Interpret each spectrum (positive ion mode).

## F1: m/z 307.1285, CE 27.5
307.1287=100 C15H19N2O5+ precursor
292.0718=2
289.1179=25 C15H17N2O4+ (H2O lost)
272.0916=3 C15H14NO4+ (H2O + NH3 lost)
271.1083=3 C15H15N2O3+ (2 H2O lost)
265.1180=22 C13H17N2O4+ (C2H2O lost)
262.1083=2 C14H16NO4+ (CH3NO lost)
248.0908=1
247.1077=19 C13H15N2O3+ (C2H4O2 lost)
244.0970=6 C14H14NO3+ (CH5NO2 lost)
230.0815=6 C13H12NO3+ (C2H7NO2 lost)
229.0970=4 C13H13N2O2+ (C2H6O3 lost)
226.0867=1 C14H12NO2+ (CH7NO3 lost)
220.0972=1 C12H14NO3+ (C3H5NO2 lost)
219.1119=4
216.1019=1 C13H14NO2+ (C2H5NO3 lost)
206.0811=3 C11H12NO3+ (C4H7NO2 lost)
205.0970=4 C11H13N2O2+ (C4H6O3 lost)
202.0865=4 C12H12NO2+ (C3H7NO3 lost)
178.0863=13 C10H12NO2+ (C5H7NO3 lost)
168.0654=1 C8H10NO3+ (C7H9NO2 lost)
140.0707=1 C7H10NO2+ (C8H9NO3 lost)
Annotation: Likely formula C15H18N2O5 ([M+H]+, ion C15H19N2O5+).

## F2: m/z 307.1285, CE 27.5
307.1287=100 C15H19N2O5+ precursor
292.0718=2
289.1179=25 C15H17N2O4+ (H2O lost)
272.0916=3 C15H14NO4+ (H2O + NH3 lost)
271.1083=3 C15H15N2O3+ (2 H2O lost)
265.1180=22 C13H17N2O4+ (C2H2O lost)
262.1083=2 C14H16NO4+ (CH3NO lost)
248.0908=1
247.1077=19 C13H15N2O3+ (C2H4O2 lost)
244.0970=6 C14H14NO3+ (CH5NO2 lost)
230.0815=6 C13H12NO3+ (C2H7NO2 lost)
229.0970=4 C13H13N2O2+ (C2H6O3 lost)
226.0867=1 C14H12NO2+ (CH7NO3 lost)
220.0972=1 C12H14NO3+ (C3H5NO2 lost)
219.1119=4
216.1019=1 C13H14NO2+ (C2H5NO3 lost)
206.0811=3 C11H12NO3+ (C4H7NO2 lost)
205.0970=4 C11H13N2O2+ (C4H6O3 lost)
202.0865=4 C12H12NO2+ (C3H7NO3 lost)
178.0863=13 C10H12NO2+ (C5H7NO3 lost)
168.0654=1 C8H10NO3+ (C7H9NO2 lost)
140.0707=1 C7H10NO2+ (C8H9NO3 lost)
Annotation: Likely formula C15H18N2O5 ([M+H]+, ion C15H19N2O5+).

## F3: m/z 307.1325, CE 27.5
307.1324=100 C20H19O3+ precursor
292.1091=17 C19H16O3+•
291.1008=4 C19H15O3+ (CH4 lost)
289.1794=4
277.0864=18 C18H13O3+ (C2H6 lost)
276.1143=35 C19H16O2+•
275.1061=4 C19H15O2+ (CH4O lost)
274.0983=13 C19H14O2+•
263.1068=7 C18H15O2+ (C2H4O lost)
261.0913=14 C18H13O2+ (C2H6O lost)
249.0921=5 C17H13O2+ (C3H6O lost)
247.0750=1 C17H11O2+ (C3H8O lost)
246.1038=4 C18H14O+•
245.0958=6 C18H13O+ (C2H6O2 lost)
233.0960=9 C17H13O+ (C3H6O2 lost)
232.0885=1
231.0808=4 C17H11O+ (C3H8O2 lost)
216.0929=1
203.0846=5
151.0760=2 C9H11O2+ (C11H8O lost)
123.0806=3 C8H11O+ (C12H8O2 lost)
81.0706=1
Annotation: Composition C20H19O3+; not identified further.

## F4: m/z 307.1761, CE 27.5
307.1764=54 C15H23N4O3+ precursor
290.1503=4
248.1281=3
177.0546=100 C10H9O3+ feruloyl acylium
145.0285=19 C9H5O2+ (C6H18N4O lost)
131.1293=3 C5H15N4+ (C10H8O3 lost)
114.1030=11 C5H12N3+ (C10H11NO3 lost)
Annotation: Neutral formula C15H22N4O3 ([M+H]+); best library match Feruloyl agmatine, SMILES COc1cc(C=CC(=O)NCCCCN=C(N)N)ccc1O. Belongs to Phenylpropanoids and polyketides / Cinnamic acids and derivatives. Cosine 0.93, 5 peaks.

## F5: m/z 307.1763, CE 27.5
307.1760=53 C15H23N4O3+ precursor
290.1490=4
248.1275=4
177.0546=100 C10H9O3+ feruloyl acylium
145.0286=17 C9H5O2+ (C6H18N4O lost)
114.1029=9 C5H12N3+ (C10H11NO3 lost)
Annotation: Neutral formula C15H22N4O3 ([M+H]+); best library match Feruloyl agmatine, SMILES COc1cc(C=CC(=O)NCCCCN=C(N)N)ccc1O. (Phenylpropanoids and polyketides / Cinnamic acids and derivatives). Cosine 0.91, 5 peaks.

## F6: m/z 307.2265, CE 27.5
307.2269=61 C19H31O3+ precursor
289.2161=100 C19H29O2+ (H2O lost)
289.1799=75
261.2211=12 C18H29O+ (CH2O2 lost)
205.1223=94 C13H17O2+ (C6H14O lost)
191.1068=13 C12H15O2+ (C7H16O lost)
165.1272=17 C11H17O+ (C8H14O2 lost)
135.0808=21 C9H11O+ (C10H20O2 lost)
133.1014=12 C10H13+ (C9H18O3 lost)
121.0650=19 C8H9O+ (C11H22O2 lost)
119.0858=13 C9H11+ (C10H20O3 lost)
109.0652=37 C7H9O+ (C12H22O2 lost)
107.0858=27 C8H11+
105.0703=19 C8H9+
95.0858=20 C7H11+
93.0705=29 C7H9+
85.0653=13 C5H9O+
81.0706=30 C6H9+
79.0550=14 C6H7+
67.0552=15 C5H7+
57.0708=17 C4H9+
55.0551=14 C4H7+
Annotation: Composition C19H31O3+; not identified further.

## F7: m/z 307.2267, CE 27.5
307.2270=36 C19H31O3+ precursor
289.2161=9 C19H29O2+ (H2O lost)
289.1803=6
165.1275=100 C11H17O+ (C8H14O2 lost)
125.0598=3
109.0653=14 C7H9O+ (C12H22O2 lost)
107.0861=6 C8H11+
97.0656=4 C6H9O+
95.0859=14 C7H11+
95.0499=11 C6H7O+
81.0705=11 C6H9+
71.0862=8 C5H11+
69.0708=3
67.0550=6 C5H7+
Annotation: Composition C19H31O3+; not identified further.

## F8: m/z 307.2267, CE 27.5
307.2267=60 C19H31O3+ precursor
289.1811=12
275.2003=18
177.1275=17 C12H17O+ (C7H14O2 lost)
151.1118=100 C10H15O+ (C9H16O2 lost)
119.0857=11 C9H11+ (C10H20O3 lost)
111.0446=17
109.1014=23 C8H13+ (C11H18O3 lost)
107.0860=16 C8H11+
99.0814=11 C6H11O+
95.0862=45 C7H11+
95.0496=19 C6H7O+
93.0705=20 C7H9+
91.0547=13 C7H7+
83.0863=10 C6H11+
83.0500=17 C5H7O+
81.0706=43 C6H9+
81.0344=13 C5H5O+
79.0549=15 C6H7+
71.0864=18 C5H11+
69.0707=21 C5H9+
67.0551=40 C5H7+
Annotation: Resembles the [M+H]+ spectrum of FA 18:3;O (m/z 295.2268); the precursor differs by +C. 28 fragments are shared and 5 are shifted. So [M+H]+ of C19H30O3. The link is tentative.

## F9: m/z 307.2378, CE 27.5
307.2372=75 C18H31N2O2+ precursor
290.2110=46 C18H28NO2+ (NH3 lost)
244.2056=19 C17H26N+ (CH5NO2 lost)
178.1226=100 C11H16NO+ (C7H15NO lost)
174.1125=19
157.0858=12
156.1019=74 C8H14NO2+ (C10H17N lost)
152.1434=14 C10H18N+ (C8H13NO2 lost)
139.0753=68 C8H11O2+ (C10H20N2 lost)
138.0914=17 C8H12NO+ (C10H19NO lost)
128.1071=29 C7H14NO+ (C11H17NO lost)
121.0650=10 C8H9O+ (C10H22N2O lost)
111.0809=57 C7H11O+ (C11H20N2O lost)
110.0969=14 C7H12N+ (C11H19NO2 lost)
95.0862=18 C7H11+
93.0704=20 C7H9+
83.0862=40 C6H11+
81.0705=10 C6H9+
79.0550=10 C6H7+
69.0707=14 C5H9+
67.0551=11 C5H7+
55.0551=12 C4H7+
Annotation: Ion formula probably C18H31N2O2+.

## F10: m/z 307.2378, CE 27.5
307.2373=54 C18H31N2O2+ precursor
290.2111=39 C18H28NO2+ (NH3 lost)
289.1790=20
272.2007=9 C18H26NO+ (H2O + NH3 lost)
244.2061=60 C17H26N+ (CH5NO2 lost)
192.1383=92 C12H18NO+ (C6H13NO lost)
166.1591=6 C11H20N+ (C7H11NO2 lost)
143.0705=31
142.0864=90 C7H12NO2+ (C11H19N lost)
125.0599=100 C7H9O2+ (C11H22N2 lost)
124.0760=20 C7H10NO+ (C11H21NO lost)
114.0916=34 C6H12NO+ (C12H19NO lost)
107.0494=4
97.0653=16 C6H9O+
96.0813=31 C6H10N+
95.0861=8 C7H11+
93.0704=4
81.0706=18 C6H9+
79.0550=17 C6H7+
71.0863=6 C5H11+
69.0706=17 C5H9+
69.0343=7 C4H5O+
Annotation: Composition C18H31N2O2+; not identified further.

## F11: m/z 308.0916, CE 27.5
308.0920=78 C18H14NO4+ precursor
280.0969=100 C17H14NO3+ (CO lost)
279.0885=9
265.0733=32 C16H11NO3+•
Annotation: Composition C18H14NO4+; not identified further.

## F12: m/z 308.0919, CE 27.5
308.0916=75 C18H14NO4+ precursor
280.0967=100 C17H14NO3+ (CO lost)
279.0882=8
265.0732=31 C16H11NO3+•
Annotation: Composition C18H14NO4+; not identified further.

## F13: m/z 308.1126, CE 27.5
308.1124=39 C15H18NO6+ precursor
264.1227=9 C14H18NO4+ (CO2 lost)
262.1444=4
222.1122=5 C12H16NO3+ (C3H2O3 lost)
204.1019=100 C12H14NO2+ (C3H4O4 lost)
188.0916=19 C8H14NO4+ (C7H4O2 lost)
170.0808=4 C8H12NO3+ (C7H6O3 lost)
152.0706=3
121.0650=96 C8H9O+ (C7H9NO5 lost)
93.0704=3
Annotation: Ion formula probably C15H18NO6+.

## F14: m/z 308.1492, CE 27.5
308.1484=73 C16H22NO5+ precursor
210.1119=4 C11H16NO3+ (C5H6O2 lost)
204.1018=19 C12H14NO2+ (C4H8O3 lost)
188.0918=18 C8H14NO4+ (C8H8O lost)
170.0813=4 C8H12NO3+ (C8H10O2 lost)
152.0704=4
121.0650=100 C8H9O+ (C8H13NO4 lost)
93.0703=4 C7H9+
Annotation: Composition C16H22NO5+; not identified further.

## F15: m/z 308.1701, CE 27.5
191.1181=3
180.0867=3
146.1174=4
145.0497=9 C6H9O4+ (C7H17NO3 lost)
129.0912=100 C7H13O2+ (C6H13NO5 lost)
127.0392=10 C6H7O3+ (C7H19NO4 lost)
120.0811=11
111.0808=48 C7H11O+ (C6H15NO6 lost)
109.0288=4 C6H5O2+ (C7H21NO5 lost)
97.0290=10 C5H5O2+
93.0705=7 C7H9+
85.0291=45 C4H5O2+
83.0863=31 C6H11+
69.0708=11 C5H9+
69.0344=7 C4H5O+
57.0344=3
55.0551=8 C4H7+
Annotation: Likely formula C13H22O7 ([M+NH4]+, ion C13H26NO7+).

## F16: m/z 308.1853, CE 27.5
308.1854=3 C17H26NO4+ precursor
290.1752=14 C17H24NO3+ (H2O lost)
138.0914=6 C8H12NO+ (C9H14O3 lost)
121.0651=100 C8H9O+ (C9H17NO3 lost)
Annotation: Likely formula C17H25NO4 ([M+H]+, ion C17H26NO4+).
Ranked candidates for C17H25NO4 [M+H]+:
O=C(O)CCCCCCCC(=O)NCCc1ccc(O)cc1 (in silico) 0.16
other 0.84

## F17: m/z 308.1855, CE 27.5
308.1853=100 C17H26NO4+ precursor
291.1590=6 C17H23O4+ (NH3 lost)
273.1482=9 C17H21O3+ (H2O + NH3 lost)
255.1379=4 C17H19O2+ (2 H2O + NH3 lost)
189.0910=4 C12H13O2+ (C5H13NO2 lost)
187.0752=3
177.0909=4 C11H13O2+ (C6H13NO2 lost)
175.0753=9 C11H11O2+ (C6H15NO2 lost)
173.0597=5
165.0545=7 C9H9O3+ (C8H17NO lost)
163.0753=27 C10H11O2+ (C7H15NO2 lost)
161.0597=5 C10H9O2+ (C7H17NO2 lost)
157.0648=3
149.0598=85 C9H9O2+ (C8H17NO2 lost)
147.0441=7 C9H7O2+ (C8H19NO2 lost)
145.0648=8 C10H9O+ (C7H17NO3 lost)
137.0597=9 C8H9O2+ (C9H17NO2 lost)
131.0492=11 C9H7O+ (C8H19NO3 lost)
123.0443=7 C7H7O2+ (C10H19NO2 lost)
Annotation: Composition C17H26NO4+; not identified further.

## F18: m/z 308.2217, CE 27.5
308.2254=84 C18H30NO3+ precursor
290.2119=83 C18H28NO2+ (H2O lost)
280.0968=7
262.2166=6 C17H28NO+ (CH2O2 lost)
192.1386=98 C12H18NO+ (C6H12O2 lost)
166.1309=21
165.1272=16 C11H17O+ (C7H13NO2 lost)
164.1070=100 C10H14NO+ (C8H16O2 lost)
135.0802=5 C9H11O+ (C9H19NO2 lost)
125.0962=15 C8H13O+ (C10H17NO2 lost)
110.0684=7
109.0651=6 C7H9O+ (C11H21NO2 lost)
107.0858=22 C8H11+
99.0809=6 C6H11O+
97.1015=14 C7H13+
95.0858=7 C7H11+
81.0706=9 C6H9+
80.0501=5 C5H6N+
79.0550=9 C6H7+
71.0865=29 C5H11+
67.0550=6 C5H7+
55.0551=15 C4H7+
Annotation: Likely formula C18H29NO3 ([M+H]+, ion C18H30NO3+).

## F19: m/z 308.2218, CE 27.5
308.2222=10 C18H30NO3+ precursor
291.1951=14 C18H27O3+ (NH3 lost)
196.1335=17 C11H18NO2+ (C7H12O lost)
179.1066=100 C11H15O2+ (C7H15NO lost)
170.1176=5 C9H16NO2+ (C9H14O lost)
165.0912=7 C10H13O2+ (C8H17NO lost)
135.0808=3
123.0442=3
113.0963=6 C7H13O+ (C11H17NO2 lost)
95.0859=4
85.1018=10 C6H13+
81.0342=19 C5H5O+
57.0707=3
Annotation: Composition C18H30NO3+; not identified further.

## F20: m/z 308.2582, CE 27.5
308.2586=100 C19H34NO2+ precursor
291.2679=34
291.2318=81 C19H31O2+ (NH3 lost)
273.2585=21
165.1273=39 C11H17O+ (C8H17NO lost)
147.1172=17 C11H15+ (C8H19NO2 lost)
135.1167=15 C10H15+ (C9H19NO2 lost)
121.1013=16 C9H13+ (C10H21NO2 lost)
119.0856=15 C9H11+ (C10H23NO2 lost)
109.1017=37 C8H13+ (C11H21NO2 lost)
109.0651=18 C7H9O+ (C12H25NO lost)
107.0859=22 C8H11+
99.0810=18 C6H11O+
97.1018=24 C7H13+
95.0860=66 C7H11+
93.0705=30 C7H9+
83.0863=39 C6H11+
81.0706=62 C6H9+
71.0864=27 C5H11+
69.0707=44 C5H9+
67.0551=37 C5H7+
55.0553=28
Annotation: Composition C19H34NO2+; not identified further.

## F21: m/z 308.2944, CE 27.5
308.2944=100 C20H38NO+ precursor
291.2690=1 C20H35O+ (NH3 lost)
291.1959=1
280.0964=1
245.1888=1
142.0860=1
135.1170=1 C10H15+ (C10H23NO lost)
112.0761=1 C6H10NO+ (C14H28 lost)
109.1014=1 C8H13+ (C12H25NO lost)
98.0603=5 C5H8NO+
97.1014=1 C7H13+
95.0859=3 C7H11+
93.0702=1 C7H9+
83.0860=3 C6H11+
82.0657=1 C5H8N+
81.0704=2 C6H9+
79.0548=1 C6H7+
71.0862=1 C5H11+
69.0708=5 C5H9+
67.0550=2 C5H7+
57.0706=1 C4H9+
55.0551=3 C4H7+
Annotation: Composition C20H38NO+; not identified further.

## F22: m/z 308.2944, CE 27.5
308.2948=100 C20H38NO+ precursor
293.0687=4
291.2679=1 C20H35O+ (NH3 lost)
280.0952=2
278.0825=1
107.0857=1 C8H11+
104.0192=1
98.0606=5 C5H8NO+
97.1017=1 C7H13+
95.0861=1 C7H11+
93.0702=1 C7H9+
83.0861=2 C6H11+
81.0706=4 C6H9+
69.0707=2 C5H9+
67.0551=2 C5H7+
57.0708=1 C4H9+
55.0551=2 C4H7+
Annotation: Composition C20H38NO+; not identified further.

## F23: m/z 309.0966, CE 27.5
309.0961=5 C15H17O7+ precursor
291.0860=4
147.0441=100 C9H7O2+ (C6H10O5 lost)
119.0495=15 C8H7O+ (C7H10O6 lost)
91.0549=4 C7H7+
81.0342=3
69.0344=3
Annotation: Composition C15H17O7+; not identified further. Class: Cinnamic acids and derivatives.

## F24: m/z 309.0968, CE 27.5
309.0960=5 C15H17O7+ precursor
291.0864=4 C15H15O6+ (H2O lost)
165.0548=3
147.0440=100 C9H7O2+ (C6H10O5 lost)
127.0390=6 C6H7O3+ (C9H10O4 lost)
119.0493=9 C8H7O+ (C7H10O6 lost)
109.0288=4
99.0446=4 C5H7O2+
97.0289=3
81.0342=7 C5H5O+
69.0343=4
Annotation: Composition C15H17O7+; not identified further. Class: Cinnamic acids and derivatives.

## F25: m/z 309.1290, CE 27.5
309.1293=27 C11H21N2O8+ precursor
291.1544=13
291.1186=43 C11H19N2O7+ (H2O lost)
291.0386=11
273.1079=100 C11H17N2O6+ (2 H2O lost)
225.1221=17
225.0871=58 C10H13N2O4+ (CH8O4 lost)
210.0759=12 C10H12NO4+ (CH9NO4 lost)
208.0605=36 C10H10NO4+ (CH11NO4 lost)
180.0657=33 C9H10NO3+ (C2H11NO5 lost)
147.0768=9 C5H11N2O3+ (C6H10O5 lost)
142.0499=9 C6H8NO3+ (C5H13NO5 lost)
130.0863=16 C6H12NO2+ (C5H9NO6 lost)
130.0500=61 C5H8NO3+ (C6H13NO5 lost)
128.0709=17 C6H10NO2+ (C5H11NO6 lost)
102.0555=18 C4H8NO2+
97.0288=37 C5H5O2+
96.0447=10 C5H6NO+
85.0291=10 C4H5O2+
84.0814=45 C5H10N+
84.0451=18 C4H6NO+
81.0342=25 C5H5O+
Annotation: Likely formula C11H20N2O8 ([M+H]+, ion C11H21N2O8+). Class: Carboxylic acids and derivatives.
Ranked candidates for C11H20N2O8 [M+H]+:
NC(=O)CCC(NCC(=O)C(O)C(O)C(O)CO)C(=O)O 0.48
other 0.52

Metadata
Species named by the depositors: Coptis chinensis
Mass spectrometer: Q Exactive
Title: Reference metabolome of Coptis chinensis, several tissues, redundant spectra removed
